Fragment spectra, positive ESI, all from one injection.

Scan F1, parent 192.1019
192.102	999	precursor
146.096	488	C10H12N+
146.060	121	C9H8NO+
105.070	70	C8H9+
120.081	69	C8H10N+
119.073	46
150.055	41	C8H8NO2+
174.091	41	C11H12NO+
174.055	40
133.065	38	C9H9O+
The ion is C11H14NO2+. RT = 37 s

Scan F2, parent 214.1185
182.092	999	C8H12N3O2+
214.119	327	precursor
70.065	290	C4H8N+
138.102	290	C7H12N3+
116.071	102	C5H10NO2+
84.081	91	C5H10N+
72.081	72	C4H10N+
121.076	45	C7H9N2+
Likely formula C9H15N3O3 ([M+H]+, ion C9H16N3O3+). Likely class: Carboxylic acids and derivatives. RT = 27 s

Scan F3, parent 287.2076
287.207	999	precursor
182.154	794	C11H20NO+
184.170	334	C11H22NO+
60.056	332
70.065	317	C4H8N+
130.098	263	C5H12N3O+
228.160	242	C12H22NO3+
114.103	177	C5H12N3+
158.093	149	C6H12N3O2+
72.081	145	C4H10N+
Likely formula C13H26N4O3 ([M+H]+, ion C13H27N4O3+). Likely class: Carboxylic acids and derivatives. RT = 62 s

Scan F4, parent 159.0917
159.092	999	precursor
132.081	746	C9H10N+
130.065	160	C9H8N+
142.065	108	C10H8N+
117.057	38
72.081	38
115.054	34	C9H7+
Likely formula C10H10N2 ([M+H]+, ion C10H11N2+). RT = 50 s.
Possible structures for C10H10N2 [M+H]+ (probability): 0.15 1,2,3,4-tetrahydropyrrolo[2,3-b]indole, c1ccc2c3c([nH]c2c1)NCC3 | 0.85 not listed

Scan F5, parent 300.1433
121.065	999	C8H9O+
282.133	879	C14H20NO5+
150.091	165	C9H12NO+
162.076	103	C6H12NO4+
70.065	102	C4H8N+
300.144	100	precursor
84.081	88	C5H10N+
264.123	84	C14H18NO4+
122.071	81
144.066	58	C6H10NO3+
Likely formula C14H21NO6 ([M+H]+, ion C14H22NO6+). RT = 26 s.
Possible structures for C14H21NO6 [M+H]+ (probability): 0.07 OCC1OC(O)(CNCCc2ccc(O)cc2)C(O)C1O (in silico) | 0.07 O=C(CNCCc1ccc(O)cc1)C(O)C(O)C(O)CO (in silico) | 0.86 not listed

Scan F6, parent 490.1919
310.128	999	C15H20NO6+
292.118	806	C15H18NO5+
120.081	436	C8H10N+
166.086	326	C9H12NO2+
264.123	289	C14H18NO4+
85.028	220	C4H5O2+
132.081	196	C9H10N+
244.097	185	C14H14NO3+
97.028	175	C5H5O2+
86.097	138	C5H12N+
The ion is C21H32NO12+. RT = 31 s

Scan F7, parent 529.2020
229.097	999	C13H13N2O2+
154.086	867	C8H12NO2+
172.097	385	C8H14NO3+
349.138	379	C17H21N2O6+
188.070	340	C11H10NO2+
331.129	242	C17H19N2O5+
332.112	205	C17H18NO6+
130.065	200	C9H8N+
156.081	194	C11H10N+
271.108	177	C15H15N2O3+
Likely formula C23H32N2O12 ([M+H]+, ion C23H33N2O12+). RT = 41 s

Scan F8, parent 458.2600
86.097	999	C5H12N+
101.071	699	C4H9N2O+
84.045	417	C4H6NO+
70.065	361	C4H8N+
116.071	329	C5H10NO2+
226.119	316	C10H16N3O3+
197.129	269	C10H17N2O2+
227.102	230	C10H15N2O4+
325.187	206	C15H25N4O4+
84.081	189	C5H10N+
Likely formula C20H35N5O7 ([M+H]+, ion C20H36N5O7+). RT = 57 s.
Possible structures for C20H35N5O7 [M+H]+ (probability): 0.07 CC(C)CC(N)C(=O)NC(C(=O)NC(CCC(N)=O)C(=O)N1CCCC1C(=O)O)C(C)O (in silico) | 0.04 CCC(C)C(N)C(=O)NC(C(=O)NC(CCC(N)=O)C(=O)N1CCCC1C(=O)O)C(C)O (in silico) | 0.89 not listed

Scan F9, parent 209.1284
209.128	999	precursor
150.055	458	C8H8NO2+
70.065	430	C4H8N+
181.097	246	C9H13N2O2+
123.092	201	C7H11N2+
164.082	147
84.044	145	C4H6NO+
87.044	110	C4H7O2+
182.081	65
164.070	64	C9H10NO2+
The ion is C11H17N2O2+. RT = 27 s

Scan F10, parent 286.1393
112.076	999	C6H10NO+
185.092	612	C8H13N2O3+
70.065	583	C4H8N+
140.071	559	C7H10NO2+
124.039	297	C6H6NO2+
286.139	135	precursor
84.081	116	C5H10N+
169.134	71	C9H17N2O+
72.081	71	C4H10N+
85.028	59	C4H5O2+
Likely formula C12H19N3O5 ([M+H]+, ion C12H20N3O5+). RT = 26 s

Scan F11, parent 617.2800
140.071	999	C7H10NO2+
112.076	775	C6H10NO+
157.097	429	C7H13N2O2+
70.065	309	C4H8N+
268.129	307	C12H18N3O4+
304.190	222
351.166	211
188.070	164	C11H10NO2+
322.200	70
576.995	47
Likely formula C25H40N6O12 ([M+H]+, ion C25H41N6O12+). Likely class: Polypeptides. RT = 57 s.
Possible structures for C25H40N6O12 [M+H]+ (probability): 0.19 CC(=O)N1CCCC1C(=O)NC(CCC(N)=O)C(=O)NC(C(=O)NC(CCC(=O)O)C(=O)NC(C(=O)O)C(C)O)C(C)O (in silico) | 0.81 not listed

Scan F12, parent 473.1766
208.060	999	C10H10NO4+
389.134	475	C19H21N2O7+
165.055	374	C9H9O3+
97.028	310	C5H5O2+
182.081	290	C9H12NO3+
136.076	285	C8H10NO+
294.097	264	C14H16NO6+
130.050	262	C5H8NO3+
238.071	226	C11H12NO5+
248.092	212	C13H14NO4+
Likely formula C20H28N2O11 ([M+H]+, ion C20H29N2O11+). Likely class: Carboxylic acids and derivatives. RT = 30 s.
Possible structures for C20H28N2O11 [M+H]+ (probability): 0.12 O=C(CCC(NCC(=O)C(O)C(O)C(O)CO)C(=O)O)NC(Cc1ccc(O)cc1)C(=O)O (in silico) | 0.88 not listed

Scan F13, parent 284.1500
266.138	999	C14H20NO4+
105.070	493	C8H9+
134.096	278	C9H12N+
249.086	121
84.081	104
284.151	101	precursor
248.128	97	C14H18NO3+
267.143	66
70.065	64
203.081	60
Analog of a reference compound (OCC(O)C(O)C(O)C(CO)NCCc1ccccc1); mass difference -2.0157, -H2. Ion C14H22NO5+, neutral C14H21NO5. The scaffold is a hypothesis. RT = 40 s

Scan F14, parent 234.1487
120.081	999	C8H10N+
234.149	505	precursor
207.113	402
190.134	285
95.060	213
162.091	213	C10H12NO+
60.045	164	C2H6NO+
170.081	92
144.080	89	C10H10N+
87.055	83
The ion is C14H20NO2+. RT = 61 s

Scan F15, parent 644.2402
85.028	999	C4H5O2+
145.050	692	C6H9O4+
127.039	385	C6H7O3+
141.055	323	C7H9O3+
97.028	275	C5H5O2+
109.028	243	C6H5O2+
163.060	179	C6H11O5+
267.086	101	C13H15O6+
69.034	80	C4H5O+
207.065	73	C11H11O4+
Likely formula C25H38O18 ([M+NH4]+, ion C25H42NO18+). RT = 28 s.
Possible structures for C25H38O18 [M+NH4]+ (probability): 0.07 COc1cc(O)ccc1OC1OC(COC2OC(COC3OC(CO)C(O)C(O)C3O)C(O)C(O)C2O)C(O)C(O)C1O | 0.07 COc1cc(OC2OC(COC3OC(COC4OC(CO)C(O)C(O)C4O)C(O)C(O)C3O)C(O)C(O)C2O)ccc1O | 0.06 COc1ccc(OC2OC(COC3OC(COC4OC(CO)C(O)C(O)C4O)C(O)C(O)C3O)C(O)C(O)C2O)cc1O | 0.80 not listed

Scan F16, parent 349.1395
188.070	999	C11H10NO2+
229.097	999	C13H13N2O2+
156.081	657	C11H10N+
349.139	639	precursor
144.081	617	C10H10N+
331.129	604	C17H19N2O5+
332.112	571	C17H18NO6+
146.060	511	C9H8NO+
271.108	408	C15H15N2O3+
130.065	401	C9H8N+
The ion is C17H21N2O6+. RT = 43 s

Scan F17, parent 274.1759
115.087	999	C5H11N2O+
84.081	897	C5H10N+
133.032	708
143.081	588	C6H11N2O2+
86.097	544	C5H12N+
132.102	499	C6H14NO2+
130.086	445	C6H12NO2+
203.139	185	C9H19N2O3+
72.081	170	C4H10N+
256.063	128
Likely formula C12H23N3O4 ([M+H]+, ion C12H24N3O4+). RT = 53 s.
Possible structures for C12H23N3O4 [M+H]+ (probability): 0.07 Ala-Ala-Leu, CC(C)CC(NC(=O)C(C)NC(=O)C(C)N)C(=O)O | 0.03 Ala-Ala-Ile, CCC(C)C(NC(=O)C(C)NC(=O)C(C)N)C(=O)O | 0.90 not listed

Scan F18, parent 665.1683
665.169	999	precursor
272.066	401
136.062	321
85.029	184	C4H5O2+
353.092	181	C9H21O14+
127.039	89	C6H7O3+
485.302	88
242.057	71	C14H10O4+•
191.038	62
97.029	44	C5H5O2+
Likely formula C25H38O18 ([M+K]+, ion C25H38KO18+). This ion alone may not settle the call. RT = 24 s

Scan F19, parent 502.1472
153.055	999	C8H9O3+
179.048	952
162.022	700	C5H8NO3S+
195.065	699	C10H11O4+
76.022	570	C2H6NS+
308.091	395
233.059	248
86.097	183	C5H12N+
84.081	100	C5H10N+
144.011	96	C5H6NO2S+
Likely formula C20H27N3O10S ([M+H]+, ion C20H28N3O10S+). RT = 65 s

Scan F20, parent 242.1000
242.100	999	precursor
224.090	148	C9H15NNaO4+
112.037	127	C3H7NNaO2+
153.052	100	C6H10NaO3+
84.081	37
178.086	29
210.088	26
86.096	22
198.112	15
83.060	14
Tentative: pantothenic acid (C9H17NO5, [M+Na]+), CC(C)(CO)C(O)C(=O)NCCC(=O)O, or a close isomer. RT = 32 s

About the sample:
Source given for the study: C57BL/6N
Mass spectrometer: Q Exactive
Sample: time: post stress; material: control food; method: C18 reverse phase, positive mode, Q Exactive; latitude and longitude as deposited: 42.06 N, 87.67 W; extract: methanol-water (1:1)
Data set: ONR Primary - Stool
